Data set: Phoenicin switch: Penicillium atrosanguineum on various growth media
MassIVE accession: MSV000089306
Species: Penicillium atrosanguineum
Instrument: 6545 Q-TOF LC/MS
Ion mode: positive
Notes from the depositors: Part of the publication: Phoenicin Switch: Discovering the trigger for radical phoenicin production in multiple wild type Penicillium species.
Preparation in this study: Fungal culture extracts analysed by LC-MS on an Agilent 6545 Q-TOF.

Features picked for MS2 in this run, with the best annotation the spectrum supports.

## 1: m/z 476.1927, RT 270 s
144.0804 9 C10H10N+
146.0606 2
154.0657 3
168.0795 7
171.0911 24
183.0929 3
185.1077 100 C12H13N2+
199.0861 9 C12H11N2O+
200.0802 2
213.1012 33 C13H13N2O+
228.0749 7
240.0770 3 C13H10N3O2+
242.0930 3
Identity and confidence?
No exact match. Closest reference: Scequinadoline I, CC(C)C1(O)NC(=O)C(CC2(O)c3ccccc3N3C(=O)C(C)(C)NC32)n2c1nc1ccccc1c2=O ([M+H]+ 504.2241), shifted by -28.0313 (-C2H4). 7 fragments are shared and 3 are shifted. Ion C25H26N5O5+, neutral C25H25N5O5. The link is tentative.

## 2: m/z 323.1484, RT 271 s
67.0538 3
95.0848 6 C7H11+
119.0468 2
147.0786 3
161.0601 3
173.0207 3
175.0386 18 C10H7O3+
187.0397 3
189.0546 6 C11H9O3+
193.0490 3
203.0341 6
205.0516 2
215.0695 6
217.0472 4
227.0710 2
259.1312 8
269.1169 20 C17H17O3+
287.1276 100 C17H19O4+
305.1406 6
Annotation?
Ion C17H23O6+, likely [M+H]+ of C17H22O6; structure open.

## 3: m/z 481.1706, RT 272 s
173.0716 7 C10H9N2O+
183.0921 78 C12H11N2+
186.0779 25 C11H10N2O+•
191.0814 100 C10H11N2O2+
199.0843 14 C9H13NO4+•
211.0859 34 C13H11N2O+
213.1022 6 C13H13N2O+
248.0795 5
255.1131 12 C15H15N2O2+
273.0891 12 C17H11N3O+•
291.1005 5 C19H15O3+
330.1204 6
355.1564 6 C22H19N4O+
357.1366 7
383.1474 22 C22H23O6+
394.1365 6
401.1159 5
401.1605 74
445.1483 26 C24H21N4O5+
446.1578 77 C24H22N4O5+•
463.1604 30 C24H23N4O6+
481.1718 92 C24H25N4O7+ precursor
Identity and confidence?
Ion C24H25N4O7+, likely [M+H]+ of C24H24N4O7; structure open.
Candidates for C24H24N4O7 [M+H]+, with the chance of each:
  CC(O)c1nc2ccccc2c(=O)n1C(CC1(O)c2ccccc2N2C(=O)C(C)N(O)C21)C(=O)O (in silico) (0.10)
  not listed (0.90)

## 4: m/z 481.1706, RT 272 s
173.0712 4 C10H9N2O+
183.0920 100 C12H11N2+
185.1073 4 C12H13N2+
186.0788 40 C11H10N2O+•
189.0656 4 C10H9N2O2+
191.0810 55 C10H11N2O2+
197.0710 6 C12H9N2O+
199.0867 17 C12H11N2O+
211.0858 15 C13H11N2O+
213.1036 4
227.0801 14
229.0953 4
255.0743 4
255.1134 7 C15H15N2O2+
256.0837 25 C14H12N2O3+•
261.0840 3
273.0879 3
330.1245 3
383.1480 6
401.1581 4
446.1587 5
463.1609 6 C24H23N4O6+
What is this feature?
Ion C24H25N4O7+, likely [M+H]+ of C24H24N4O7; structure open. Class: Carboxylic acids and derivatives.

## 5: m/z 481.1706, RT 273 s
173.0705 10 C10H9N2O+
183.0913 62 C12H11N2+
185.0700 8 C11H9N2O+
186.0784 19 C11H10N2O+•
191.0815 100 C10H11N2O2+
197.0728 6
199.0847 6
211.0857 31 C13H11N2O+
213.1015 11 C13H13N2O+
227.0795 7
255.1113 20 C15H15N2O2+
257.0931 5
273.0849 10
330.1248 6
357.1313 6
383.1479 32
401.1602 85
427.1437 7
445.1483 27 C24H21N4O5+
446.1569 82 C24H22N4O5+•
463.1612 30 C24H23N4O6+
481.1700 100 C24H25N4O7+ precursor
Annotation?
Ion C24H25N4O7+, likely [M+H]+ of C24H24N4O7; structure open.
Candidates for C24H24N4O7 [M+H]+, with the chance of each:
  CC(O)c1nc2ccccc2c(=O)n1C(CC1(O)c2ccccc2N2C(=O)C(C)N(O)C21)C(=O)O (in silico) (0.10)
  not listed (0.90)

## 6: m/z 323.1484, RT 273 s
95.0852 4 C7H11+
109.1018 4 C8H13+
121.0847 2
175.0387 10 C10H7O3+
187.0372 5
189.0557 6
191.0332 2
191.0712 3
203.0342 2
207.0634 3
217.0482 5
225.1277 2
259.1320 5 C16H19O3+
269.1181 17 C17H17O3+
287.1273 100 C17H19O4+
288.1306 3
305.1391 3
320.0932 2
Identity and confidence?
Ion C17H23O6+, likely [M+H]+ of C17H22O6; structure open.

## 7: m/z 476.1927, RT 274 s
186.2230 5
213.1017 93 C13H13N2O+
228.0775 12
246.0804 3
305.1398 2
440.1697 100 C25H22N5O3+
458.1810 84 C25H24N5O4+
459.1888 3
476.1900 20 C25H26N5O5+ precursor
Which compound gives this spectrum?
Ion C25H26N5O5+, likely [M+H]+ of C25H25N5O5; structure open. Class: Diazanaphthalenes.
Candidates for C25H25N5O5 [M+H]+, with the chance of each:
  CC1(C)NC2N(C1=O)c1ccccc1C2(O)CC1C(=O)NC(C)(O)c2nc3ccccc3c(=O)n21 (in silico) (0.19)
  not listed (0.81)

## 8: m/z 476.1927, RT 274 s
185.1076 10 C12H13N2+
213.1022 100 C13H13N2O+
228.0757 10 C12H10N3O2+
440.1710 12 C25H22N5O3+
458.1805 3 C25H24N5O4+
What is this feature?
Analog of Scequinadoline I (CC(C)C1(O)NC(=O)C(CC2(O)c3ccccc3N3C(=O)C(C)(C)NC32)n2c1nc1ccccc1c2=O); mass difference -28.0313, -C2H4. 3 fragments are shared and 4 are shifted. So [M+H]+ of C25H25N5O5. The link is tentative.

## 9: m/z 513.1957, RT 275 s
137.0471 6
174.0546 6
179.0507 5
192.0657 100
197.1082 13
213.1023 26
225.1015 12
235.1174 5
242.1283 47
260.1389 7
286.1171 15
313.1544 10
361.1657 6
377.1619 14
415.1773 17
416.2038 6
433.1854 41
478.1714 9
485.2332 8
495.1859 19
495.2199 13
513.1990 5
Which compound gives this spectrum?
No annotation.

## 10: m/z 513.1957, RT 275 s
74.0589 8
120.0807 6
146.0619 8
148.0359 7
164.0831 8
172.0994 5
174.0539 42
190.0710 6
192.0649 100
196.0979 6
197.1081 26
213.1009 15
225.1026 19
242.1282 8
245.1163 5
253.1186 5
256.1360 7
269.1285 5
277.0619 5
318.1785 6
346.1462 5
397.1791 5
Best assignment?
No confident match or formula.

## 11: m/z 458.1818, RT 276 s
185.1068 2
201.1031 2
213.1019 74 C13H13N2O+
228.0768 6 C12H10N3O2+
440.1720 100 C25H22N5O3+
458.1828 64 C25H24N5O4+ precursor
Which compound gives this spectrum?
The ion is C25H24N5O4+. Class: Diazanaphthalenes.

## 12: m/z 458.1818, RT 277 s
185.1078 3
213.1027 82 C13H13N2O+
228.0768 9 C12H10N3O2+
440.1725 100 C25H22N5O3+
458.1827 62 C25H24N5O4+ precursor
Identity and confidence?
The ion is C25H24N5O4+.

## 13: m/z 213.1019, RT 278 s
42.0333 5 C2H4N+
144.0807 29 C10H10N+
158.0960 3
168.0804 32 C12H10N+
169.0748 3
170.0834 4
183.0913 3
185.1073 100 C12H13N2+
Annotation?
The ion is C13H13N2O+. May be an in-source fragment.

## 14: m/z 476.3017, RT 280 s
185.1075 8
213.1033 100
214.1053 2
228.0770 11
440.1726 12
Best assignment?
Unassigned.

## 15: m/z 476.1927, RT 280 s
185.1071 2
213.1028 69 C13H13N2O+
228.0765 7 C12H10N3O2+
440.1728 100 C25H22N5O3+
458.1830 54 C25H24N5O4+
476.1937 12 C25H26N5O5+ precursor
What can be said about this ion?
Ion C25H26N5O5+, likely [M+H]+ of C25H25N5O5; structure open. Class: Diazanaphthalenes.
Candidates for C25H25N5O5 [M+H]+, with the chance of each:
  CC1(C)NC2N(C1=O)c1ccccc1C2(O)CC1C(=O)NC(C)(O)c2nc3ccccc3c(=O)n21 (in silico) (0.19)
  not listed (0.81)

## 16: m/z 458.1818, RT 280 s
185.1073 2
213.1023 89 C13H13N2O+
228.0765 9 C12H10N3O2+
440.1718 100 C25H22N5O3+
458.1822 61 C25H24N5O4+ precursor
What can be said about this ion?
The ion is C25H24N5O4+. Class: Diazanaphthalenes.

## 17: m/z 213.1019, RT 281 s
42.0332 7 C2H4N+
68.0498 2
118.0656 2
143.0717 4
144.0803 38 C10H10N+
156.0685 3
158.0962 5 C11H12N+
167.0719 3
168.0801 27 C12H10N+
170.0832 4
185.1070 100 C12H13N2+
213.0992 3
What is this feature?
The ion is C13H13N2O+.

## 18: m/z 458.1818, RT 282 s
185.1042 4
201.1035 3
213.1019 89 C13H13N2O+
228.0766 10 C12H10N3O2+
440.1714 100 C25H22N5O3+
458.1817 66 C25H24N5O4+ precursor
What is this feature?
The ion is C25H24N5O4+.

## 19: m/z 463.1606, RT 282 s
130.0643 5 C9H8N+
144.0805 8 C10H10N+
154.0655 4 C11H8N+
167.0596 5 C11H7N2+
168.0799 8 C12H10N+
169.0757 100 C11H9N2+
171.0542 9 C10H7N2O+
171.0912 87 C11H11N2+
183.0917 62 C12H11N2+
184.0987 7
185.1072 14 C12H13N2+
187.0851 5
189.0651 7 C10H9N2O2+
199.0498 8 C11H7N2O2+
199.0860 17 C12H11N2O+
201.1024 3
211.0859 37 C13H11N2O+
213.0643 7
229.0965 86 C13H13N2O2+
241.0592 5
257.0922 5 C14H13N2O3+
355.1541 8
Which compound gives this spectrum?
Ion C24H23N4O6+, likely [M+H]+ of C24H22N4O6; structure open.

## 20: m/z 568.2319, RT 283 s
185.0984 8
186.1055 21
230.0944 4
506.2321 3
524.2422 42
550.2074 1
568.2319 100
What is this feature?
No confident match or formula.

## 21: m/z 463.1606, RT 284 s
43.0178 4 C2H3O+
144.0804 10 C10H10N+
145.0754 4
167.0612 7
168.0802 8 C12H10N+
169.0758 100 C11H9N2+
171.0549 8 C10H7N2O+
171.0913 83 C11H11N2+
173.0706 4 C10H9N2O+
183.0918 50 C12H11N2+
185.1068 20 C12H13N2+
187.0855 4 C11H11N2O+
189.0651 6 C10H9N2O2+
199.0496 5 C11H7N2O2+
199.0866 20 C12H11N2O+
211.0867 28 C13H11N2O+
213.0644 11
229.0969 73 C13H13N2O2+
241.0611 4 C13H9N2O3+
257.0936 7
313.1436 4
355.1548 11
Best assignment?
Ion C24H23N4O6+, likely [M+H]+ of C24H22N4O6; structure open.

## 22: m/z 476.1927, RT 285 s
185.1061 2
213.1028 71 C13H13N2O+
228.0761 8 C12H10N3O2+
440.1719 100 C25H22N5O3+
458.1828 54 C25H24N5O4+
476.1917 12 C25H26N5O5+ precursor
Annotation?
Ion C25H26N5O5+, likely [M+H]+ of C25H25N5O5; structure open. Class: Diazanaphthalenes.
Candidates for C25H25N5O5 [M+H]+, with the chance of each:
  CC1(C)NC2N(C1=O)c1ccccc1C2(O)CC1C(=O)NC(C)(O)c2nc3ccccc3c(=O)n21 (in silico) (0.19)
  not listed (0.81)

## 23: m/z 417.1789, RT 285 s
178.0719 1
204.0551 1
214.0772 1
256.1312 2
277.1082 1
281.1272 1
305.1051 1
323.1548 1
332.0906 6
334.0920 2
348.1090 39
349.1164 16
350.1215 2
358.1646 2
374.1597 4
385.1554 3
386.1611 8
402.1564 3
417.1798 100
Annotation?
No annotation.

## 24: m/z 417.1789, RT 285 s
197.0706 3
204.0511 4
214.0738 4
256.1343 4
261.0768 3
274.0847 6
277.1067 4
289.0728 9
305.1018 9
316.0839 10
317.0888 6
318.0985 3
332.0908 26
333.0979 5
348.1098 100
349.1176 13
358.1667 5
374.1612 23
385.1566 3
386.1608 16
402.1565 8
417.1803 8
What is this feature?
No confident match or formula.

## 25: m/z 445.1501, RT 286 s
169.0789 3
183.0917 2 C12H11N2+
193.1600 3
199.0867 21 C12H11N2O+
200.0900 2
229.0211 6
229.0615 19 C12H9N2O3+
229.0945 7
230.0526 3
241.0640 2
257.0920 31 C14H13N2O3+
259.0697 2 C13H11N2O4+
300.1200 2
383.1506 5 C23H19N4O2+
427.1387 7 C24H19N4O4+
427.1661 4
427.5001 1
428.1257 2
445.1506 100 C24H21N4O5+ precursor
Identity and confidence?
The ion is C24H21N4O5+.
